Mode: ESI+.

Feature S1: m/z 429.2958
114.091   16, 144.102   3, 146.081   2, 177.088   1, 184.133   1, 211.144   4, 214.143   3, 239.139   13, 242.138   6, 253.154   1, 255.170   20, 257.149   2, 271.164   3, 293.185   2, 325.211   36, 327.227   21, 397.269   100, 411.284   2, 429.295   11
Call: Ion C22H41N2O6+, likely [M+H]+ of C22H40N2O6; structure open. RT 496 s.
Peak assignments: 114.091 = C6H12NO+; 239.139 = C12H19N2O3+; 242.138 = C12H20NO4+; 255.170 = C13H23N2O3+; 325.211 = C17H29N2O4+; 327.227 = C17H31N2O4+; 397.269 = C21H37N2O5+; 429.295 = precursor

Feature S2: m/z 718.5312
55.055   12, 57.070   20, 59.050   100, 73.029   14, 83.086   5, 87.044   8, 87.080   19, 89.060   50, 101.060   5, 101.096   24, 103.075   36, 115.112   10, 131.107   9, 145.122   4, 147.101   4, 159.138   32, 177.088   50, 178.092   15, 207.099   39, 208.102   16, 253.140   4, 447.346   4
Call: Ion C35H76NO13+, likely [M+NH4]+ of C35H72O13; structure open. Class: Organooxygen compounds. RT 522 s.
Peak assignments: 55.055 = C4H7+; 57.070 = C4H9+; 59.050 = C3H7O+; 73.029 = C3H5O2+; 83.086 = C6H11+; 87.044 = C4H7O2+; 87.080 = C5H11O+; 89.060 = C4H9O2+; 101.060 = C5H9O2+; 101.096 = C6H13O+; 103.075 = C5H11O2+; 115.112 = C7H15O+; 131.107 = C7H15O2+; 145.122 = C8H17O2+; 147.101 = C7H15O3+; 159.138 = C9H19O2+

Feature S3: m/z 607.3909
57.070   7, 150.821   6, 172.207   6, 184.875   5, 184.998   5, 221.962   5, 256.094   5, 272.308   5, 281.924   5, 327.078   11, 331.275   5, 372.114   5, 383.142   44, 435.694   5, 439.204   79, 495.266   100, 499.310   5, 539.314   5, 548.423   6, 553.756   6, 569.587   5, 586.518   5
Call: Ion C38H56O4P+, likely [M+H]+ of C38H55O4P; structure open. Class: Organic phosphoric acids and derivatives. RT 748 s.
Structure candidates for C38H55O4P [M+H]+, most likely first: CC(C)(C)c1ccc(OP(=O)(Oc2ccc(C(C)(C)C)cc2C(C)(C)C)Oc2ccc(C(C)(C)C)cc2C(C)(C)C)cc1 (in silico): 0.16; (2-tert-butylphenyl) bis(2,4-ditert-butylphenyl) phosphate, CC(C)(C)c1ccc(OP(=O)(Oc2ccccc2C(C)(C)C)Oc2ccc(C(C)(C)C)cc2C(C)(C)C)c(C(C)(C)C)c1: 0.05; something else: 0.79
Peak assignments: 57.070 = C4H9+; 327.078 = C18H16O4P+; 383.142 = C22H24O4P+; 439.204 = C26H32O4P+; 495.266 = C30H40O4P+

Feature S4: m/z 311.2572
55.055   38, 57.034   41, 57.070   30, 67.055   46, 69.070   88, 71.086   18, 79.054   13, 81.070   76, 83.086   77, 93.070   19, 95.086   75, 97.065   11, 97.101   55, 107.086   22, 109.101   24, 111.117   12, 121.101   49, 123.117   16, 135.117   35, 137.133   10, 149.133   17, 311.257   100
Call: The ion is C19H35O3+. Class: Glycerolipids. RT 549 s.
Peak assignments: 55.055 = C4H7+; 57.034 = C3H5O+; 57.070 = C4H9+; 67.055 = C5H7+; 69.070 = C5H9+; 71.086 = C5H11+; 79.054 = C6H7+; 81.070 = C6H9+; 83.086 = C6H11+; 93.070 = C7H9+; 95.086 = C7H11+; 97.065 = C6H9O+; 97.101 = C7H13+; 107.086 = C8H11+; 109.101 = C8H13+; 111.117 = C8H15+; 121.101 = C9H13+; 123.117 = C9H15+; 135.117 = C10H15+; 137.133 = C10H17+; 149.133 = C11H17+; 311.257 = precursor

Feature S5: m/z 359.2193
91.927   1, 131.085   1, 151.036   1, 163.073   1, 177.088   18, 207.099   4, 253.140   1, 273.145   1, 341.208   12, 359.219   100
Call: Ion C20H32NaO4+, likely [M+Na]+ of C20H32O4; structure open. RT 503 s.
Peak assignments: 131.085 = C10H11+; 151.036 = C6H8NaO3+; 163.073 = C8H12NaO2+; 341.208 = C20H30NaO3+; 359.219 = precursor

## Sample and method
Organism: Methylobacter tundripaludum
MS platform: Q-Exactive
Preparation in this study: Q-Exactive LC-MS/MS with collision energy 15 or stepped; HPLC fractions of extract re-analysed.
Sample metadata: genotype: knockout
Title: Methylobacter Natural Product Discovery
